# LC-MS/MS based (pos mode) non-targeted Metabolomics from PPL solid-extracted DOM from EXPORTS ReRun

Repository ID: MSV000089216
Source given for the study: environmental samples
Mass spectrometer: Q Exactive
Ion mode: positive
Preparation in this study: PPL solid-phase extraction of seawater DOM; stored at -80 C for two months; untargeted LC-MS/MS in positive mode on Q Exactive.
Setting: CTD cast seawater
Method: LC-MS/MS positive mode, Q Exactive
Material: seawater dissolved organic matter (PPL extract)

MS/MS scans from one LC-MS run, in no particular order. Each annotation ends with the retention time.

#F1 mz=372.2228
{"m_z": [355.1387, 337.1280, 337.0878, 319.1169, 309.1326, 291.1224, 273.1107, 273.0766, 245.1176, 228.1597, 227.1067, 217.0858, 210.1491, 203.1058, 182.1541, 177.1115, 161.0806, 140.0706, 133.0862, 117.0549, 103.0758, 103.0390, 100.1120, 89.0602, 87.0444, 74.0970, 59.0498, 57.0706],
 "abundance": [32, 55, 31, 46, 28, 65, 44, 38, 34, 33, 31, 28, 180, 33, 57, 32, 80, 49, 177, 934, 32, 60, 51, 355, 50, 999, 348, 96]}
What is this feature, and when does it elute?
Ion formula C15H34NO9+; adduct and structure open. Class: Carboxylic acids and derivatives. (p = 0.99). Elutes at 3.3 min.
Assigned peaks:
57.0706: C4H9+
59.0498: C3H7O+
87.0444: C4H7O2+
89.0602: C4H9O2+
103.0390: C4H7O3+
117.0549: C5H9O3+
133.0862: C6H13O3+
161.0806: C7H13O4+
182.1541: C11H20NO+
210.1491: C12H20NO2+

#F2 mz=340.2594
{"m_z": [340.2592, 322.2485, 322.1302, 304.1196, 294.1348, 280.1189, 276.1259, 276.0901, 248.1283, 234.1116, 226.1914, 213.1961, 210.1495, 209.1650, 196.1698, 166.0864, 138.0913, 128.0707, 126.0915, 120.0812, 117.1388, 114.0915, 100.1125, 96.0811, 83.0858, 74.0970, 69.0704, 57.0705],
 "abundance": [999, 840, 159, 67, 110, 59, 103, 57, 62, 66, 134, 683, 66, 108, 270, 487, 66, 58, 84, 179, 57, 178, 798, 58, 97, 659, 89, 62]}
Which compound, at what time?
Ion formula C18H34N3O3+; adduct and structure open. (p = 0.96). Elutes at 3.3 min.
Assigned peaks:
57.0705: C4H9+
69.0704: C5H9+
74.0970: C4H12N+
83.0858: C6H11+
96.0811: C6H10N+
100.1125: C6H14N+
114.0915: C6H12NO+
117.1388: C6H17N2+
120.0812: C8H10N+
126.0915: C7H12NO+
128.0707: C6H10NO2+
138.0913: C8H12NO+
166.0864: C9H12NO2+
196.1698: C12H22NO+
209.1650: C12H21N2O+
210.1495: C12H20NO2+
213.1961: C12H25N2O+
226.1914: C12H24N3O+
322.2485: C18H32N3O2+
340.2592: C18H34N3O3+ precursor

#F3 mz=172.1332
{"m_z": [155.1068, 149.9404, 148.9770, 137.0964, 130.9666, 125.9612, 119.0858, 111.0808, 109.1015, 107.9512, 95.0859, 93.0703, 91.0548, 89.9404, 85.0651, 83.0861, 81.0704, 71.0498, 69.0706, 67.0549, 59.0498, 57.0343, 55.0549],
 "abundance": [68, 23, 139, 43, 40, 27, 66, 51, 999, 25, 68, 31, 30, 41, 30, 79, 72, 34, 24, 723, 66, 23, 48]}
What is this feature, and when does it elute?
Ion C9H18NO2+, likely [M+NH4]+ of C9H14O2; structure open. (p = 0.93). Elutes at 3.4 min.
Assigned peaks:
55.0549: C4H7+
59.0498: C3H7O+
67.0549: C5H7+
81.0704: C6H9+
83.0861: C6H11+
95.0859: C7H11+
109.1015: C8H13+
111.0808: C7H11O+
119.0858: C9H11+
137.0964: C9H13O+
155.1068: C9H15O2+

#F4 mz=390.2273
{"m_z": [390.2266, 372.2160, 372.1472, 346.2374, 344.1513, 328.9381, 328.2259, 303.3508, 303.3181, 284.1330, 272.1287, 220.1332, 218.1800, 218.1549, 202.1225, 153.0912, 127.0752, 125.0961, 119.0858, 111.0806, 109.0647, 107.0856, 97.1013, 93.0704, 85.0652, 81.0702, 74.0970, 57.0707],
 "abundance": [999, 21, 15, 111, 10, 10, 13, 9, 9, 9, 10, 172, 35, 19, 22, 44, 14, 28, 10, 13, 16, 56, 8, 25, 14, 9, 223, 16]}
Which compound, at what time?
Ion formula C22H32NO5+; adduct and structure open. (p = 0.98). Elutes at 4.0 min.
Assigned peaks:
57.0707: C4H9+
74.0970: C4H12N+
85.0652: C5H9O+
93.0704: C7H9+
107.0856: C8H11+
109.0647: C7H9O+
111.0806: C7H11O+
119.0858: C9H11+
125.0961: C8H13O+
127.0752: C7H11O2+
153.0912: C9H13O2+
202.1225: C13H16NO+
218.1549: C14H20NO+
220.1332: C13H18NO2+
272.1287: C16H18NO3+
346.2374: C21H32NO3+
390.2266: C22H32NO5+ precursor

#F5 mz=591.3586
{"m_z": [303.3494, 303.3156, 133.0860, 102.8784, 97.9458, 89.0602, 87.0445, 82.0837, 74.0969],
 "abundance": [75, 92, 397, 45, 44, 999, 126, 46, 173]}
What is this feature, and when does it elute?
HO-PEG13-OH, OCCOCCOCCOCCOCCOCCOCCOCCOCCOCCOCCOCCOCCO; C26H54O14, [M+H]+. No standard was run. Class: Organooxygen compounds. (p = 0.93). Elutes at 3.9 min.
Possible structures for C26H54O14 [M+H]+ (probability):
HO-PEG13-OH, OCCOCCOCCOCCOCCOCCOCCOCCOCCOCCOCCOCCOCCO, p=0.93
other, p=0.07
Assigned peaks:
87.0445: C4H7O2+
89.0602: C4H9O2+ (piece *CCOCCO)
133.0860: C6H13O3+ (piece *CCOCCOCCO)

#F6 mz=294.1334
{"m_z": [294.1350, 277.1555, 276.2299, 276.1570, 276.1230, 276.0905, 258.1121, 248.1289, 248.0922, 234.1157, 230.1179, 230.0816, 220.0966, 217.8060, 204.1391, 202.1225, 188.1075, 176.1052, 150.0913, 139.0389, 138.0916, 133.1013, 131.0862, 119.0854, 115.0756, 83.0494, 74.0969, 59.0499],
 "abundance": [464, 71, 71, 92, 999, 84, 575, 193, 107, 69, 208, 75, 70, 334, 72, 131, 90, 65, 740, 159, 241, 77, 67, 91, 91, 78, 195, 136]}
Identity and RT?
Ion C15H20NO5+, likely [M+H]+ of C15H19NO5; structure open. (p = 0.79). Elutes at 3.6 min.
Assigned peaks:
59.0499: C3H7O+
74.0969: C4H12N+
83.0494: C5H7O+
115.0756: C6H11O2+
119.0854: C9H11+
131.0862: C10H11+
133.1013: C10H13+
138.0916: C8H12NO+
139.0389: C7H7O3+
150.0913: C9H12NO+
188.1075: C12H14NO+
202.1225: C13H16NO+
204.1391: C13H18NO+
220.0966: C12H14NO3+
230.0816: C13H12NO3+
230.1179: C14H16NO2+
248.0922: C13H14NO4+
248.1289: C14H18NO3+
258.1121: C15H16NO3+
276.1230: C15H18NO4+
294.1350: C15H20NO5+ precursor

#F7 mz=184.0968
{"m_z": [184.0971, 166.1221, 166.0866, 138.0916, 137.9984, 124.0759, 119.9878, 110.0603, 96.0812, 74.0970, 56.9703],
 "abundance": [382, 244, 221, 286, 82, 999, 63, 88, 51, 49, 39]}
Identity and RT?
Ion formula C9H14NO3+; adduct and structure open. (p = 1.00). Elutes at 3.3 min.
Assigned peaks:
96.0812: C6H10N+
110.0603: C6H8NO+
124.0759: C7H10NO+
138.0916: C8H12NO+
166.0866: C9H12NO2+
184.0971: C9H14NO3+ precursor

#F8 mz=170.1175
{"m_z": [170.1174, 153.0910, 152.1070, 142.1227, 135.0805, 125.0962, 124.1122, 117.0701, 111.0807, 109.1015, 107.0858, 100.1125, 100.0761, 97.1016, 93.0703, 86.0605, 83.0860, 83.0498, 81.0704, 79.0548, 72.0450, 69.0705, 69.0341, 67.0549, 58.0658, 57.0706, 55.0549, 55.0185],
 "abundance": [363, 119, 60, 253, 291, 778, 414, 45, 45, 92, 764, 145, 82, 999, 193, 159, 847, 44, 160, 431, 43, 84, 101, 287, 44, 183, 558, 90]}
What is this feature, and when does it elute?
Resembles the [M+H-H2O]+ spectrum of Azelaic acid (O=C(O)CCCCCCCC(=O)O, m/z 171.1016); the precursor differs by +HN -O. That gives C9H16NO2+. The scaffold is a hypothesis. Elutes at 3.4 min.
Assigned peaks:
55.0185: C3H3O+
55.0549: C4H7+
58.0658: C3H8N+
67.0549: C5H7+
69.0341: C4H5O+
69.0705: C5H9+
72.0450: C3H6NO+
79.0548: C6H7+
81.0704: C6H9+
83.0498: C5H7O+
83.0860: C6H11+
86.0605: C4H8NO+
93.0703: C7H9+
97.1016: C7H13+
100.1125: C6H14N+
107.0858: C8H11+
111.0807: C7H11O+
124.1122: C8H14N+
125.0962: C8H13O+
135.0805: C9H11O+
170.1174: C9H16NO2+ precursor

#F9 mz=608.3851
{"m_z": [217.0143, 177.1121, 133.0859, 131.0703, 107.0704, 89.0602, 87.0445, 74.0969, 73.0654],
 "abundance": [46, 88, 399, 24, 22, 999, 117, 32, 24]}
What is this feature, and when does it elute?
HO-PEG13-OH, OCCOCCOCCOCCOCCOCCOCCOCCOCCOCCOCCOCCOCCO; C26H54O14, [M+NH4]+. No standard was run. Class: Organooxygen compounds. (p = 0.97). Elutes at 3.9 min.
Possible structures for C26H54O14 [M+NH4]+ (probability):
HO-PEG13-OH, OCCOCCOCCOCCOCCOCCOCCOCCOCCOCCOCCOCCOCCO, p=0.97
other, p=0.03
Assigned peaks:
87.0445: C4H7O2+
89.0602: C4H9O2+ (piece *CCOCCO)
133.0859: C6H13O3+ (piece *CCOCCOCCO)
177.1121: C8H17O4+ (piece *CCOCCOCCOCCO)

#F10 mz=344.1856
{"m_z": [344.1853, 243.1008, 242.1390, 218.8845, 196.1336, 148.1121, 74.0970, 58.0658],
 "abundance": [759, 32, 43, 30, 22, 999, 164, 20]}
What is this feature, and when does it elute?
Ion formula C20H26NO4+; adduct and structure open. (p = 1.00). Elutes at 3.2 min.
Assigned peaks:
74.0970: C4H12N+
148.1121: C10H14N+
242.1390: C12H20NO4+
344.1853: C20H26NO4+ precursor

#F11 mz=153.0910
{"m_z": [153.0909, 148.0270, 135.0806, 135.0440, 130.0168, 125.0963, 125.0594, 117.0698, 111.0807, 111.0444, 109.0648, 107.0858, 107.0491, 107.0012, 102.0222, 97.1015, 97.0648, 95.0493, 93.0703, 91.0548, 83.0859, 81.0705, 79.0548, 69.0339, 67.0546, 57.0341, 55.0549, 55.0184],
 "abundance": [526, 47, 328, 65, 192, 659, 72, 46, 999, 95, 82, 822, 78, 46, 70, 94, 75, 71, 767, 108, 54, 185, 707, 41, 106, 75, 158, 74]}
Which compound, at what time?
Ion formula C9H13O2+; adduct and structure open. (p = 1.00). Elutes at 3.4 min.
Assigned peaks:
55.0184: C3H3O+
55.0549: C4H7+
57.0341: C3H5O+
67.0546: C5H7+
69.0339: C4H5O+
79.0548: C6H7+
81.0705: C6H9+
83.0859: C6H11+
91.0548: C7H7+
93.0703: C7H9+
95.0493: C6H7O+
97.0648: C6H9O+
97.1015: C7H13+
107.0491: C7H7O+
107.0858: C8H11+
109.0648: C7H9O+
111.0444: C6H7O2+
111.0807: C7H11O+
117.0698: C9H9+
125.0594: C7H9O2+
125.0963: C8H13O+
135.0806: C9H11O+
153.0909: C9H13O2+ precursor

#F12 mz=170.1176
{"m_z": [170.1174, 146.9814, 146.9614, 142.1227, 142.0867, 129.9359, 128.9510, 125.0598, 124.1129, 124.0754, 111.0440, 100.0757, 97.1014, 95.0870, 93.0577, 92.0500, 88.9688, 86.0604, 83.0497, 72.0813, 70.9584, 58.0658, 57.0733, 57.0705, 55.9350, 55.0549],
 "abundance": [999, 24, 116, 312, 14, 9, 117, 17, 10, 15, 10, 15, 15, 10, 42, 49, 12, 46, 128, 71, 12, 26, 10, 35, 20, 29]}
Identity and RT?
Ion formula C9H16NO2+; adduct and structure open. (p = 0.99). Elutes at 3.9 min.
Assigned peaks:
55.0549: C4H7+
57.0705: C4H9+
58.0658: C3H8N+
72.0813: C4H10N+
83.0497: C5H7O+
86.0604: C4H8NO+
92.0500: C6H6N+
93.0577: C6H7N+•
97.1014: C7H13+
100.0757: C5H10NO+
124.0754: C7H10NO+
125.0598: C7H9O2+
142.0867: C7H12NO2+
142.1227: C8H16NO+
170.1174: C9H16NO2+ precursor

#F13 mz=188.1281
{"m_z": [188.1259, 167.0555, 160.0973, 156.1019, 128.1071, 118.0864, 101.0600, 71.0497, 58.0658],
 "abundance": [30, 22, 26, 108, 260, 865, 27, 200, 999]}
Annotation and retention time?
Ion C9H18NO3+, likely [M+H]+ of C9H17NO3; structure open. Class: Carboxylic acids and derivatives. (p = 0.96). Elutes at 3.3 min.
Assigned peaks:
58.0658: C3H8N+
71.0497: C4H7O+
118.0864: C5H12NO2+
128.1071: C7H14NO+
156.1019: C8H14NO2+

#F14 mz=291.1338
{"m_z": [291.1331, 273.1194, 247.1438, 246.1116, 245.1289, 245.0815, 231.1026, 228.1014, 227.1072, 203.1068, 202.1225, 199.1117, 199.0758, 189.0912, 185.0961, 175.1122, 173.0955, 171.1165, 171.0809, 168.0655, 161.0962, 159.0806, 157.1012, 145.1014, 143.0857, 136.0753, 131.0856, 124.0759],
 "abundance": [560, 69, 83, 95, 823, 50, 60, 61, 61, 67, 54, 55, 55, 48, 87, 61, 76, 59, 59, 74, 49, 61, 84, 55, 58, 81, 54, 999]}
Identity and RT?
Ion C15H19N2O4+, likely [M+H]+ of C15H18N2O4; structure open. (p = 0.75). Elutes at 3.4 min.
Assigned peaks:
124.0759: C7H10NO+
131.0856: C10H11+
136.0753: C8H10NO+
143.0857: C11H11+
145.1014: C11H13+
157.1012: C12H13+
159.0806: C11H11O+
161.0962: C11H13O+
168.0655: C8H10NO3+
171.0809: C12H11O+
171.1165: C13H15+
173.0955: C12H13O+
175.1122: C12H15O+
185.0961: C13H13O+
189.0912: C12H13O2+
199.0758: C13H11O2+
199.1117: C14H15O+
202.1225: C13H16NO+
203.1068: C13H15O2+
228.1014: C14H14NO2+
231.1026: C14H15O3+
245.0815: C14H13O4+
245.1289: C14H17N2O2+
247.1438: C14H19N2O2+
291.1331: C15H19N2O4+ precursor

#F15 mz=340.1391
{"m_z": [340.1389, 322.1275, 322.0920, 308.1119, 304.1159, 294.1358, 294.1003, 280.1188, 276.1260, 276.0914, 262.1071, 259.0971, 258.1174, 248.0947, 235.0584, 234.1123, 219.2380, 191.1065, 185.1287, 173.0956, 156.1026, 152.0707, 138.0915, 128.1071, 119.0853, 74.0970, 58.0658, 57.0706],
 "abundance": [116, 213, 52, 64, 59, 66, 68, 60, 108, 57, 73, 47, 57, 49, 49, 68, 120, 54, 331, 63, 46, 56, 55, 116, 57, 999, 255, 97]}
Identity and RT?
Ion formula C16H22NO7+; adduct and structure open. (p = 0.92). Elutes at 3.2 min.
Assigned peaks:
57.0706: C4H9+
58.0658: C3H8N+
74.0970: C4H12N+
119.0853: C9H11+
128.1071: C7H14NO+
138.0915: C8H12NO+
152.0707: C8H10NO2+
156.1026: C8H14NO2+
173.0956: C12H13O+
191.1065: C12H15O2+
234.1123: C13H16NO3+
259.0971: C15H15O4+
262.1071: C14H16NO4+
280.1188: C14H18NO5+
340.1389: C16H22NO7+ precursor

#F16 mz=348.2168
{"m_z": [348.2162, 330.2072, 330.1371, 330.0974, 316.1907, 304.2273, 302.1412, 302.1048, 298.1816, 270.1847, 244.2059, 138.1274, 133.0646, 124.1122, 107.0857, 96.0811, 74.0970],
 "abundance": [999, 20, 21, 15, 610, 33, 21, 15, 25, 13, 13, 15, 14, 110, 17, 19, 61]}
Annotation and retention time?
Ion C20H30NO4+, likely [M+H]+ of C20H29NO4; structure open. (p = 0.86). Elutes at 3.8 min.
Assigned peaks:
74.0970: C4H12N+
124.1122: C8H14N+
298.1816: C19H24NO2+
304.2273: C19H30NO2+
316.1907: C19H26NO3+
348.2162: C20H30NO4+ precursor

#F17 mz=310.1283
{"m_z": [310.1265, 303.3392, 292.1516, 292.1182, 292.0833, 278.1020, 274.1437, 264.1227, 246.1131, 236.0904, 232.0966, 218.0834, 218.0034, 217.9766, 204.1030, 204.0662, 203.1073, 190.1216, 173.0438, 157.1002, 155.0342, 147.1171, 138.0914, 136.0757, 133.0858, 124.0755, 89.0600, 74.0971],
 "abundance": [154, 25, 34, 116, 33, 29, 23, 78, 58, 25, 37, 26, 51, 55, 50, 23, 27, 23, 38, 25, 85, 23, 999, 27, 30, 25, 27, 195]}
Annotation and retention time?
Ion formula C15H20NO6+; adduct and structure open. (p = 0.99). Elutes at 3.4 min.
Assigned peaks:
74.0971: C4H12N+
138.0914: C8H12NO+
155.0342: C7H7O4+
204.1030: C12H14NO2+
246.1131: C14H16NO3+
264.1227: C14H18NO4+
292.1182: C15H18NO5+
310.1265: C15H20NO6+ precursor

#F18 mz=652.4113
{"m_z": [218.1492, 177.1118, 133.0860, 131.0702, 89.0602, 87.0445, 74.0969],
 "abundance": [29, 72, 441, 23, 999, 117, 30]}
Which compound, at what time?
Formula C28H58O15, ion [M+NH4]+. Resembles HO-PEG14-OH (OCCOCCOCCOCCOCCOCCOCCOCCOCCOCCOCCOCCOCCOCCO) but not peak for peak; possibly an isomer. Elutes at 4.1 min.
Assigned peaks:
87.0445: C4H7O2+
89.0602: C4H9O2+
131.0702: C6H11O3+
133.0860: C6H13O3+
177.1118: C8H17O4+

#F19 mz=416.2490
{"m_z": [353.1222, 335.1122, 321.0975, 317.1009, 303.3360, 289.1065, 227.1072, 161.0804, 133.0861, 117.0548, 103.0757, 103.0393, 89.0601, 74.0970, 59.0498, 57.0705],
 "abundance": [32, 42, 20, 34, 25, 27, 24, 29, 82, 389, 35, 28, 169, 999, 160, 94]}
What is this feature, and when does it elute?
Ion formula C17H38NO10+; adduct and structure open. Class: Carboxylic acids and derivatives. (p = 0.93). Elutes at 3.6 min.
Assigned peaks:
57.0705: C4H9+
59.0498: C3H7O+
89.0601: C4H9O2+
117.0548: C5H9O3+
133.0861: C6H13O3+

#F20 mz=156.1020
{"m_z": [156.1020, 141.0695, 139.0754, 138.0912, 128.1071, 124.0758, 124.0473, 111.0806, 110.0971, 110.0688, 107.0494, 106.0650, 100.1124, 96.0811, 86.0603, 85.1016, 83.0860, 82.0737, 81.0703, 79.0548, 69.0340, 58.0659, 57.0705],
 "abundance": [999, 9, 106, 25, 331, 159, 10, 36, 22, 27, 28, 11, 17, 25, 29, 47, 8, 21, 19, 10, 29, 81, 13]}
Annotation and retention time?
Ion formula C8H14NO2+; adduct and structure open. (p = 1.00). Elutes at 3.7 min.
Assigned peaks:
58.0659: C3H8N+
69.0340: C4H5O+
81.0703: C6H9+
85.1016: C6H13+
86.0603: C4H8NO+
96.0811: C6H10N+
100.1124: C6H14N+
107.0494: C7H7O+
110.0971: C7H12N+
111.0806: C7H11O+
124.0758: C7H10NO+
128.1071: C7H14NO+
138.0912: C8H12NO+
139.0754: C8H11O2+
156.1020: C8H14NO2+ precursor
